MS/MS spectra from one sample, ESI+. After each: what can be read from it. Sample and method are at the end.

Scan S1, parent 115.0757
55.0186 4 C3H3O+ (C3H8O lost)
55.0548 5 C4H7+ (C2H4O2 lost)
67.0298 12
69.0706 100 C5H9+ (CH2O2 lost)
71.0498 6 C4H7O+ (C2H4O lost)
72.9379 6
73.0655 47 C4H9O+ (C2H2O lost)
97.0654 20 C6H9O+ (H2O lost)
115.0759 12 C6H11O2+ (precursor)
What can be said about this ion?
C6H11O2+; most likely C6H10O2 as [M+H]+. No structure assigned. Class: Lactones. Estimated probability 0.95. Elutes at 5 s.

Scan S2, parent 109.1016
53.0392 8 C4H5+ (C4H8 lost)
53.0795 5
63.0131 5
67.0550 89 C5H7+ (C3H6 lost)
67.8947 5
79.0549 11 C6H7+ (C2H6 lost)
81.0341 17
81.0706 33 C6H9+ (C2H4 lost)
86.0070 7
109.1016 100 C8H13+ (precursor)
Best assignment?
Composition C8H13+; not identified further. Estimated probability 1.00. Elutes at 5 s.

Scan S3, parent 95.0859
50.9070 6
55.0549 17 C4H7+ (C3H4 lost)
55.0682 5
67.0549 81 C5H7+ (C2H4 lost)
72.0285 10
93.0703 17
95.0861 100 C7H11+ (precursor)
Which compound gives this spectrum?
Composition C7H11+; not identified further. Estimated probability 1.00. Elutes at 301 s.

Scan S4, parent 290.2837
52.0607 2
91.0547 57 C7H7+
121.9667 3
198.2216 11 C13H28N+ (C7H8 lost)
217.9326 2
290.2842 100 C20H36N+ (precursor)
Annotation?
Composition C20H36N+; not identified further. Class: Benzene and substituted derivatives. Estimated probability 0.99. Elutes at 682 s.

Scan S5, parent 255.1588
57.0706 4 C4H9+
83.0860 3
95.0859 3
109.1015 11 C8H13+
125.0963 3
137.0960 3
139.0754 9 C8H11O2+
149.1327 6 C11H17+
151.1481 7 C11H19+
167.1429 5 C11H19O+ (C3H4O3 lost)
175.1485 3
191.1429 4
193.1587 4
195.1381 100 C12H19O2+ (C2H4O2 lost)
213.9228 8
226.9545 2
237.1481 2
255.1588 15 C14H23O4+ (precursor)
Which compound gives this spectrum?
Composition C14H23O4+; not identified further. Estimated probability 0.99. Elutes at 706 s.

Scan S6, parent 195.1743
57.0706 21 C4H9+
83.0497 1
109.9591 1
112.9670 3
138.0662 1
139.1117 100 C9H15O+ (C4H8 lost)
148.9769 1
195.1744 92 C13H23O+ (precursor)
What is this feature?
Composition C13H23O+; not identified further. Estimated probability 0.98. Elutes at 842 s.

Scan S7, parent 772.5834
60.0813 2
81.0706 2
86.0968 8 C5H12N+
95.0859 2
100.1123 2
124.9997 4
184.0734 100 C5H15NO4P+
188.1721 2
198.0891 11 C6H17NO4P+
216.2267 5
216.2719 2
230.9735 2
324.7702 2
420.3090 2
442.1897 2
566.4435 2
631.5662 12 C41H75O4+
772.5801 6 C43H83NO8P+ (precursor)
Best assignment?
Composition C43H83NO8P+; not identified further. Class: Glycerophospholipids. Estimated probability 1.00. Elutes at 878 s.

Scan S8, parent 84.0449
50.0388 1
56.0502 18 C3H6N+ (CO lost)
57.0341 2 C3H5O+ (HCN lost)
57.0535 6
84.0450 100 C4H6NO+ (precursor)
Identity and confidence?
Composition C4H6NO+; not identified further. Estimated probability 0.91. Elutes at 908 s.

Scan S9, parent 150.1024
67.0298 5 C3H3N2+ (C5H9N lost)
68.0331 3
68.0501 7 C4H6N+ (C4H6N2 lost)
82.0658 5 C5H8N+ (C3H4N2 lost)
107.0609 5 C6H7N2+ (C2H5N lost)
108.0560 5 C5H6N3+ (C3H6 lost)
109.0401 4
109.0639 4 C5H7N3+•
109.0720 4
109.0763 24 C6H9N2+ (C2H3N lost)
110.0715 4 C5H8N3+ (C3H4 lost)
110.0842 13
122.0714 6 C6H8N3+ (C2H4 lost)
123.0748 5
123.0919 7 C7H11N2+ (HCN lost)
124.0871 2 C6H10N3+ (C2H2 lost)
133.0763 6 C8H9N2+ (NH3 lost)
150.1027 100 C8H12N3+ (precursor)
What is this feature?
Composition C8H12N3+; not identified further. Estimated probability 0.95. Elutes at 1111 s.

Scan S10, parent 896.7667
67.0549 26 C5H7+
69.0705 6 C5H9+
79.0548 7 C6H7+
81.0704 33 C6H9+
83.0859 7 C6H11+
93.0703 12 C7H9+
95.0860 26 C7H11+
107.0858 7 C8H11+
109.1014 14 C8H13+
119.0857 5 C9H11+
121.1014 9 C9H13+
123.1172 6 C9H15+
133.1012 5 C10H13+
135.1169 6 C10H15+
149.1325 5 C11H17+
263.2368 11
337.2723 5
599.5031 100
What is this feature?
Lipid: TG 54:6 (C57H98O6, [M+NH4]+). Only the total of carbons and double bonds is known. Elutes at 1177 s.

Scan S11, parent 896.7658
67.0549 25 C5H7+
69.0706 7 C5H9+
79.0548 7 C6H7+
81.0704 34 C6H9+
83.0860 5 C6H11+
91.0547 5 C7H7+
93.0703 9 C7H9+
95.0860 25 C7H11+
97.1017 5 C7H13+
107.0859 6 C8H11+
109.1015 13 C8H13+
121.1015 9 C9H13+
123.1171 9 C9H15+
133.1012 6 C10H13+
135.1169 5 C10H15+
175.1481 5 C13H19+
263.2368 10
599.5032 100 C39H67O4+
What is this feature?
Lipid: TG 54:6 (C57H98O6, [M+NH4]+). Only the total of carbons and double bonds is known. Elutes at 1200 s.

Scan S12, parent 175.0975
66.0344 3 C4H4N+
80.0500 1
81.0453 2 C4H5N2+ (C5H6N2 lost)
82.0531 2
83.0609 11
93.0452 14 C5H5N2+ (C4H6N2 lost)
95.0608 2 C5H7N2+ (C4H4N2 lost)
107.0607 9 C6H7N2+ (C3H4N2 lost)
109.0763 2 C6H9N2+ (C3H2N2 lost)
121.0761 2 C7H9N2+ (C2H2N2 lost)
122.0715 3 C6H8N3+ (C3H3N lost)
123.0792 1
133.0762 2 C8H9N2+ (CH2N2 lost)
134.0714 42 C7H8N3+ (C2H3N lost)
135.0792 21 C7H9N3+•
148.0869 15 C8H10N3+ (HCN lost)
158.0715 4
175.0978 100 C9H11N4+ (precursor)
Identity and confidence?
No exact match. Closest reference: a known compound, CCc1noc(C2CN=CNC2)n1 ([M+H-H2O]+ 163.0978), shifted by +12.0000 (+C). That gives C9H11N4+. The link is tentative. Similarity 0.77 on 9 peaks. Elutes at 1282 s.

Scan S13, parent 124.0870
54.0346 2 C3H4N+ (C3H6N2 lost)
56.0501 3 C3H6N+ (C3H4N2 lost)
60.0631 2
68.0500 2
80.0500 2 C5H6N+ (CH4N2 lost)
81.0453 11 C4H5N2+ (C2H5N lost)
83.0609 10 C4H7N2+ (C2H3N lost)
88.9666 2
97.0763 3
107.0607 5 C6H7N2+ (NH3 lost)
124.0872 100 C6H10N3+ (precursor)
What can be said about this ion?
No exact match. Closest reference: 5-methylcytosine, Cc1cnc(=O)[nH]c1N ([M+H]+ 126.0662), shifted by -1.9793 (+CH2 -O). Likely C6H9N3, observed as [M+H]+. The link is tentative. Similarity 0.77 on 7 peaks. Elutes at 1361 s.

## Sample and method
Acquired on: Q Exactive
This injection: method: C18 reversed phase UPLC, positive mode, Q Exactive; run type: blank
Project: Massive Cotton pos gutcontent faeces
